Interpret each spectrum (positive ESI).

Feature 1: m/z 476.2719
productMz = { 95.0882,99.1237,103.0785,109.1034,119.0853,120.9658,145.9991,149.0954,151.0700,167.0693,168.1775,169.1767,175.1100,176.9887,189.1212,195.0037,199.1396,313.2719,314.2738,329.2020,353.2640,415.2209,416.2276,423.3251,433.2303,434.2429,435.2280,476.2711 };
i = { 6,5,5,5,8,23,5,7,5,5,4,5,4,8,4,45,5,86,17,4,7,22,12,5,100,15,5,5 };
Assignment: Tentative: LPE 16:0 (C21H44NO7P, [M+Na]+). Belongs to lysophosphatidylethanolamine. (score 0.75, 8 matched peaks). Observed at 6.5 min.
Peak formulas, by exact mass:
- 476.2711 precursor
- 433.2303 C19H39NaO7P+ (loss of C2H5N)
- 415.2209 C19H37NaO6P+ (loss of C2H7NO)
- 313.2719 C19H37O3+
- 195.0037 C3H9NaO6P+
- 145.9991 C2H6NNaO3P+

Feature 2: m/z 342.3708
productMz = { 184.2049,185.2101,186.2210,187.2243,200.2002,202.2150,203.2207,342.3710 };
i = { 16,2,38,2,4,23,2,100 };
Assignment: Ion C22H48NO+, likely [M]+ of C22H48NO; structure open. (p = 0.92). Observed at 6.1 min.
Peak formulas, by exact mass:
- 342.3710 precursor
- 200.2002 C12H26NO+
- 186.2210 C12H28N+
- 184.2049 C12H26N+
Structure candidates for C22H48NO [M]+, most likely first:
- CCCCCCCCCC[N+](C)(C)CCCCCCCCCCO (in silico) (21%)
- something else (79%)

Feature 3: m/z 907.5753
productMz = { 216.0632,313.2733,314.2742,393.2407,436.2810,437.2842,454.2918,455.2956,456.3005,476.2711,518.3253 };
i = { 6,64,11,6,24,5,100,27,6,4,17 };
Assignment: Composition C42H89N2O14P2+; not identified further. Likely class: Glycerophospholipids. (p = 1.00). Observed at 6.6 min.
Peak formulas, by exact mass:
- 454.2918 C21H45NO7P+
- 436.2810 C21H43NO6P+
- 313.2733 C19H37O3+
- 216.0632 C5H15NO6P+

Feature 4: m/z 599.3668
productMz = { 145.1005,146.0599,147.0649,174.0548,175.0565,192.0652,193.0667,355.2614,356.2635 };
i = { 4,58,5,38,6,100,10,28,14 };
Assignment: Ion C34H51N2O7+, likely [M+NH4]+ of C34H47NO7; structure open. Likely class: Steroids and steroid derivatives. (p = 0.95). Observed at 6.4 min.
Peak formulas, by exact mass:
- 192.0652 C10H10NO3+
- 174.0548 C10H8NO2+
- 146.0599 C9H8NO+
- 145.1005 C11H13+
Structure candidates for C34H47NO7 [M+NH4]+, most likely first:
- CC(CCC(=O)O)C1CCC2C3C(O)CC4CC(OC(=O)CC5C(=O)Nc6ccccc65)CCC4(C)C3CC(O)C12C (in silico) (15%)
- something else (85%)

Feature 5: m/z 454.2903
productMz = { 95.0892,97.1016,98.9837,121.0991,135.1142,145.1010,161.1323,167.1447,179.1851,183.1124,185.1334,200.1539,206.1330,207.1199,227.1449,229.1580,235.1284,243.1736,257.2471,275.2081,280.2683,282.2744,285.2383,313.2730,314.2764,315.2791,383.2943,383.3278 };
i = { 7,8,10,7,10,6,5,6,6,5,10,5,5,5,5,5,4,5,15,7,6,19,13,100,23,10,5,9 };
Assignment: Level 3: LPE 16:0 | C21H44NO7P | [M+H]+. Observed at 6.4 min.
Peak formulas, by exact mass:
- 383.2943 C19H44O5P+ (loss of C2HNO2)
- 313.2730 C19H37O3+
- 257.2471 C16H33O2+
- 243.1736 C17H23O+
- 229.1580 C16H21O+
- 227.1449 C16H19O+
- 185.1334 C14H17+
- 167.1447 C11H19O+
- 161.1323 C12H17+
- 145.1010 C11H13+
- 98.9837 H4O4P+
- 97.1016 C7H13+

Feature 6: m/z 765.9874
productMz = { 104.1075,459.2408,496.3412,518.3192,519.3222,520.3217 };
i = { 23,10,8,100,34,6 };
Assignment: Unassigned. Observed at 6.6 min.

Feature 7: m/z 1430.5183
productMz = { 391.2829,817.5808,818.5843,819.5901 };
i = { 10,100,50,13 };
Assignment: No annotation. Observed at 5.2 min.

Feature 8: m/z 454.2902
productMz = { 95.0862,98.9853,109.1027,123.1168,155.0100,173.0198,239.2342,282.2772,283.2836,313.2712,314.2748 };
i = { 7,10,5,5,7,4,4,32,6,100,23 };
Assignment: Lipid: LPE 16:0 (C21H44NO7P, [M+H]+). The spectrum gives chain length, not branching or attachment site. Observed at 6.6 min.
Peak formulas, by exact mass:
- 155.0100 C3H8O5P+
- 123.1168 C9H15+
- 98.9853 H4O4P+
- 95.0862 C7H11+

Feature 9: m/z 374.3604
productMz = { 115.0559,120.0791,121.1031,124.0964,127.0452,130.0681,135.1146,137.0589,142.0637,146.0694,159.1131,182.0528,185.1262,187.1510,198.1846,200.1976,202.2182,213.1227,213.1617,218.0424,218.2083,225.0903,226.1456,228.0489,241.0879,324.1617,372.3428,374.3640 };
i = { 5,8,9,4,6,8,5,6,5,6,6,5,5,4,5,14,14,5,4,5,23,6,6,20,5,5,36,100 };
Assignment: No confident match or formula. Observed at 4.1 min.

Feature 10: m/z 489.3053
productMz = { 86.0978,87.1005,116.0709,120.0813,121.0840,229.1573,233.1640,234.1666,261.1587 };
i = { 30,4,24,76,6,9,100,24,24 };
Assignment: Composition C26H41N4O5+; not identified further. (p = 1.00). Observed at 4.0 min.
Peak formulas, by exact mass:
- 261.1587 C15H21N2O2+
- 233.1640 C14H21N2O+
- 120.0813 C8H10N+
- 116.0709 C5H10NO2+
- 86.0978 C5H12N+

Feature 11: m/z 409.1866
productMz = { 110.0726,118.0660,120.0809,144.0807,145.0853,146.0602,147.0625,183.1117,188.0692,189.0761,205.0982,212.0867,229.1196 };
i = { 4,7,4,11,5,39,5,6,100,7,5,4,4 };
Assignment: Composition C22H25N4O4+; not identified further. (p = 0.99). Observed at 2.3 min.
Peak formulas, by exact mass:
- 229.1196 C10H17N2O4+
- 205.0982 C11H13N2O2+
- 189.0761 C9H9N4O+
- 183.1117 C9H15N2O2+
- 146.0602 C9H8NO+
- 144.0807 C10H10N+
- 120.0809 C8H10N+
- 118.0660 C8H8N+
Structure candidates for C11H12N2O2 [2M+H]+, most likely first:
- Tryptophan, NC(Cc1c[nH]c2ccccc12)C(=O)O (30%)
- something else (70%)

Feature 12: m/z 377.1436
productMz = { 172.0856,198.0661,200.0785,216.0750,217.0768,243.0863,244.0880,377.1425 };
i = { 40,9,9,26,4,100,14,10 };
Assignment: Level 3: C17H20N4O6 | [M+H]+ | Riboflavin or isomer | Cc1cc2nc3c(=O)[nH]c(=O)nc-3n(CC(O)C(O)C(O)CO)c2cc1C. Observed at 3.2 min.
Peak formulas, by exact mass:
- 377.1425 precursor
- 198.0661 C11H8N3O+

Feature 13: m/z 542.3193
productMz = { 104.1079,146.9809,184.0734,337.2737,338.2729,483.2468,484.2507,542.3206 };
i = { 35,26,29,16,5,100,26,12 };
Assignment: Ion C26H50NNaO7P+, likely [M+Na]+ of C26H50NO7P; structure open. Likely class: Glycerophospholipids. (p = 0.99). Observed at 6.4 min.
Peak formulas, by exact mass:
- 542.3206 precursor
- 483.2468 C23H41NaO7P+ (loss of C3H9N)
- 146.9809 C2H5NaO4P+
- 104.1079 C5H14NO+

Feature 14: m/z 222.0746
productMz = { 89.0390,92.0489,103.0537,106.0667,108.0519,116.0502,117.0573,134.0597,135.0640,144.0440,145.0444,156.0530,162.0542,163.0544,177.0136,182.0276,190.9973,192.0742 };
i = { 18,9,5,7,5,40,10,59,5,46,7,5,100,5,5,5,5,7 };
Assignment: Ion C11H12NO4+, likely [M+H]+ of C11H11NO4; structure open. (p = 0.98). Observed at 3.5 min.
Peak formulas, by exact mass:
- 162.0542 C9H8NO2+ (loss of C2H4O2)
- 144.0440 C9H6NO+ (loss of C2H6O3)
- 134.0597 C8H8NO+ (loss of C3H4O3)
- 116.0502 C8H6N+
- 103.0537 C8H7+
- 92.0489 C6H6N+
- 89.0390 C7H5+
Structure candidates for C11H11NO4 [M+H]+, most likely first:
- 3,5-dihydroxy-3-(2-oxopropyl)-1H-indol-2-one, CC(=O)CC1(O)C(=O)Nc2ccc(O)cc21 (22%)
- Methyl 5-hydroxyoxindole-3-acetate, COC(=O)CC1C(=O)Nc2ccc(O)cc21 (16%)
- (7-hydroxy-2-oxo-3,4-dihydro-1H-quinolin-3-yl) acetate, CC(=O)OC1Cc2ccc(O)cc2NC1=O (3%)
- something else (59%)

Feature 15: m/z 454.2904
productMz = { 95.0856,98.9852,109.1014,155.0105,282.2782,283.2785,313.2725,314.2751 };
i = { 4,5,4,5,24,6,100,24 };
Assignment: lysophosphatidylethanolamine; LPE 16:0; C21H44NO7P; [M+H]+. Observed at 6.5 min.
Peak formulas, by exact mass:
- 313.2725 C19H37O3+
- 282.2782 C18H36NO+
- 155.0105 C3H8O5P+
- 109.1014 C8H13+
- 98.9852 H4O4P+
- 95.0856 C7H11+

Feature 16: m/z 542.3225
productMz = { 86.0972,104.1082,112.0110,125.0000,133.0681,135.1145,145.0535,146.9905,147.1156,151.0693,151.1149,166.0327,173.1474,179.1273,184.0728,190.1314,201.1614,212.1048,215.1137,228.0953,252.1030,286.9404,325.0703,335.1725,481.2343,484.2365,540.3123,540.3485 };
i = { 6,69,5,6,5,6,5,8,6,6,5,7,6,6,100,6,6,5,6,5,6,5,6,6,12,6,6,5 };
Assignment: [M+H]+ of LPC 20:5, C28H48NO7P (rule-based lipid annotation). Observed at 6.2 min.
Peak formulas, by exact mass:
- 252.1030 C16H14NO2+
- 212.1048 C7H19NO4P+
- 184.0728 C5H15NO4P+
- 179.1273 C8H19O4+
- 125.0000 C2H6O4P+
- 104.1082 C5H14NO+
- 86.0972 C5H12N+

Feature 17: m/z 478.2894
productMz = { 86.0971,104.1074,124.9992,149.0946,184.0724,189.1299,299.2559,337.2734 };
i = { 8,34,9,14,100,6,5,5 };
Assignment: Level 3: LPC 15:2 | C23H44NO7P | [M+H]+. The chain is known only by its carbons and double bonds. Observed at 6.3 min.
Peak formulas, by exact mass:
- 337.2734 C21H37O3+
- 184.0724 C5H15NO4P+
- 124.9992 C2H6O4P+
- 104.1074 C5H14NO+
- 86.0971 C5H12N+

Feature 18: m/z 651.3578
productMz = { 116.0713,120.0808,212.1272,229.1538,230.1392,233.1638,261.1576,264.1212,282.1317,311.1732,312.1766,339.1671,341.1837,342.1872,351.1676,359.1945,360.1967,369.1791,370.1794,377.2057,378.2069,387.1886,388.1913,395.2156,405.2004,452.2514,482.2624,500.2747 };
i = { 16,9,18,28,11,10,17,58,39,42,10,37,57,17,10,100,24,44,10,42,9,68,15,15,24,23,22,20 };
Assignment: Ion C32H51N4O10+, likely [M+H]+ of C32H50N4O10; structure open. (p = 0.94). Observed at 3.9 min.
Peak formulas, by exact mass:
- 500.2747 C27H38N3O6+
- 452.2514 C20H38NO10+
- 387.1886 C16H27N4O7+
- 370.1794 C20H24N3O4+
- 233.1638 C14H21N2O+
- 230.1392 C11H20NO4+
- 229.1538 C11H21N2O3+
- 120.0808 C8H10N+
- 116.0713 C5H10NO2+
Structure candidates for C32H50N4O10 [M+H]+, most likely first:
- CC(C)CC(NC(=O)C(Cc1ccccc1)NCC(=O)C(O)C(O)C(O)CO)C(=O)NC(CC(C)C)C(=O)N1CCCC1C(=O)O (in silico) (18%)
- something else (82%)

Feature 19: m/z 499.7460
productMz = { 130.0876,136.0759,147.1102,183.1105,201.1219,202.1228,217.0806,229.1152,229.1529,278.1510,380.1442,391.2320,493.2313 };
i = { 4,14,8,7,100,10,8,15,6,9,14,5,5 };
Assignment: No confident match or formula. Observed at 3.8 min.

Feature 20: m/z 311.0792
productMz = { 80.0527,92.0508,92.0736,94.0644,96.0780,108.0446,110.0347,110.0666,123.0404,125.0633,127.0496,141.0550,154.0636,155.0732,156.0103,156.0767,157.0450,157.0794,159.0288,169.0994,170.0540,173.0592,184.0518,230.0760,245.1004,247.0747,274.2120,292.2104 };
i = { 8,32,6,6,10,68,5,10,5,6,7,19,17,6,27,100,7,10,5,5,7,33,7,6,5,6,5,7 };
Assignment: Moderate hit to Sulfadimethoxine, COc1cc(NS(=O)(=O)c2ccc(N)cc2)nc(OC)n1; C12H14N4O4S as [M+H]+. The formula is firmer than the structure. The spectrum does not separate it from Sulfadoxine (COc1ncnc(NS(=O)(=O)c2ccc(N)cc2)c1OC). Belongs to Benzenoids / Benzene and substituted derivatives. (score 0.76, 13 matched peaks). Observed at 4.3 min.
Peak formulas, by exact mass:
- 156.0767 C6H10N3O2+
- 141.0550 C7H9O3+
- 127.0496 C5H7N2O2+
- 108.0446 C6H6NO+
- 92.0508 C6H6N+

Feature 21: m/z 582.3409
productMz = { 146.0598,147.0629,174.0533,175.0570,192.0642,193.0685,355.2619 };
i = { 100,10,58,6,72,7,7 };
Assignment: Ion C34H48NO7+, likely [M+H]+ of C34H47NO7; structure open. (p = 0.94). Observed at 5.9 min.
Peak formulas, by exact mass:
- 355.2619 C24H35O2+
- 146.0598 C9H8NO+
Structure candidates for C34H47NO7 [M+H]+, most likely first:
- CC(CCC(=O)O)C1CCC2C3C(O)CC4CC(OC(=O)CC5C(=O)Nc6ccccc65)CCC4(C)C3CC(O)C12C (in silico) (17%)
- something else (83%)

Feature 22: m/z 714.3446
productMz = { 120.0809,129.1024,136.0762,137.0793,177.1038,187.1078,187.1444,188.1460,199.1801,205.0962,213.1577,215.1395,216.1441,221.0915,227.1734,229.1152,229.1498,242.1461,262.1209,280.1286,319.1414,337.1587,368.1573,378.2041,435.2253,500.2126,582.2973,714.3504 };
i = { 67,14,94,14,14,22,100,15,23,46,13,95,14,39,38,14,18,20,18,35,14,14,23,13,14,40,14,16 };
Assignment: Ion C34H48N7O10+, likely [M+H]+ of C34H47N7O10; structure open. (p = 0.93). Observed at 3.7 min.
Peak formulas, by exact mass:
- 714.3504 precursor
- 280.1286 C13H18N3O4+
- 242.1461 C6H20N5O5+
- 229.1152 C5H17N4O6+
- 221.0915 C11H13N2O3+
- 215.1395 C10H19N2O3+
- 199.1801 C11H23N2O+
- 187.1444 C9H19N2O2+
- 187.1078 C8H15N2O3+
- 177.1038 C10H13N2O+
- 136.0762 C8H10NO+
- 129.1024 C6H13N2O+
- 120.0809 C8H10N+

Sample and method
Organism: Mus musculus
MS platform: maXis 4G
Extract: methanol-water (7:3)
Material: caecum
Treatment: vehicle
Title: Bile acids gavage experiment
